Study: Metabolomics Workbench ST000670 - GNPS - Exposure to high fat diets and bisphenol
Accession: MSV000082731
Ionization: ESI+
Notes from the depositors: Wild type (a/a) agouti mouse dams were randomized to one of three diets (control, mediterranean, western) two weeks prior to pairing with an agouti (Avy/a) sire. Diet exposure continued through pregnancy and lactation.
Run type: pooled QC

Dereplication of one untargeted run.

{"spectrum_id": 1, "rt_sec": 465, "charge_state": "1+", "precursor_mz": 802.6317, "productMz": [184.0730, 622.6123, 640.6205, 641.5854, 782.5749, 802.6329], "i": [17, 1, 2, 5, 11, 100], "ann": ["C5H15NO4P+", "C40H80NO3+", "C40H82NO4+", "C43H77O3+", "", "C45H89NO8P+ precursor"]}
Call: PC 37:1, C45H88NO8P, [M+H]+; phosphatidylcholine by its class-specific fragments.

{"spectrum_id": 2, "rt_sec": 469, "charge_state": "1+", "precursor_mz": 790.6726, "productMz": [184.0730, 185.0748, 186.0772, 787.6022, 787.6672], "i": [100, 7, 4, 6, 60], "ann": ["C5H15NO4P+", "", "", "", ""]}
Call: ether phosphatidylcholine; PC O-37:0; C45H92NO7P; [M+H]+.

{"spectrum_id": 3, "rt_sec": 474, "charge_state": "1+", "precursor_mz": 662.5722, "productMz": [271.2415, 289.2523, 337.2735, 339.2892, 345.2809, 363.2890, 365.3058, 553.5052, 627.5345, 645.5450, 662.5711], "i": [5, 9, 21, 65, 3, 42, 12, 2, 58, 56, 100], "ann": ["C20H31+", "C20H33O+", "C21H37O3+", "C21H39O3+", "C23H37O2+", "C23H39O3+", "C23H41O3+", "", "C41H71O4+ (loss of H2O + NH3)", "C41H73O5+ (loss of NH3)", "C41H76NO5+ precursor"]}
Call: [M+NH4]+ of DG 18:1_20:3, C41H72O5 (rule-based lipid annotation).

{"spectrum_id": 4, "rt_sec": 479, "charge_state": "1+", "precursor_mz": 586.5407, "productMz": [264.2701, 313.2735, 369.3477, 551.5049, 569.3900, 569.4332, 569.5190, 586.5345], "i": [4, 72, 4, 100, 7, 5, 4, 21], "ann": ["", "C19H37O3+", "", "C35H67O4+ (loss of H2O + NH3)", "", "", "", "C35H72NO5+ precursor"]}
Call: DG 16:0_16:0, C35H68O5, [M+NH4]+; diacylglycerol by its class-specific fragments.

{"spectrum_id": 5, "rt_sec": 479, "charge_state": "1+", "precursor_mz": 756.5923, "productMz": [184.0727, 313.2743, 322.3464, 335.3303, 337.2727, 365.3081, 369.3546, 370.3506, 420.3233, 460.2811, 551.5030, 586.4149, 586.5455, 615.5682, 738.5690, 756.5881], "i": [5, 7, 1, 1, 29, 1, 1, 1, 14, 2, 13, 1, 2, 10, 1, 100], "ann": ["C5H15NO4P+", "C19H37O3+", "", "", "C21H37O3+", "", "", "", "C22H47NO4P+", "C23H43NO6P+", "C35H67O4+", "", "", "C41H75O3+", "", "C43H83NO7P+ precursor"]}
Call: The ion is C43H83NO7P+. Class: Glycerophospholipids. (p = 1.00)

{"spectrum_id": 6, "rt_sec": 485, "charge_state": "1+", "precursor_mz": 638.5731, "productMz": [339.2899, 603.5353, 621.5468, 638.5731], "i": [100, 75, 9, 40], "ann": ["C21H39O3+", "C39H71O4+ (loss of H2O + NH3)", "C39H73O5+ (loss of NH3)", "C39H76NO5+ precursor"]}
Call: Likely formula C39H72O5 ([M+NH4]+, ion C39H76NO5+). Class: Glycerolipids. (p = 1.00)

{"spectrum_id": 7, "rt_sec": 486, "charge_state": "1+", "precursor_mz": 758.6039, "productMz": [184.0730, 333.2072, 351.2169, 359.0295, 369.3522, 429.0919, 617.5872, 684.2072, 700.5627, 719.5605, 736.5946], "i": [100, 4, 5, 5, 41, 5, 89, 11, 3, 16, 12], "ann": ["C5H15NO4P+", "", "", "", "C27H45+", "", "C41H77O3+", "", "", "", ""]}
Call: The ion is C43H85NO7P+. Class: Glycerophospholipids. (p = 0.98)

{"spectrum_id": 8, "rt_sec": 488, "charge_state": "1+", "precursor_mz": 806.6040, "productMz": [184.0733, 387.2883, 420.3232, 665.5872, 783.6727, 801.6836], "i": [53, 8, 5, 4, 3, 100], "ann": ["C5H15NO4P+", "C25H39O3+", "C22H47NO4P+", "", "", ""]}
Call: The ion is best explained as C47H85NO7P+.
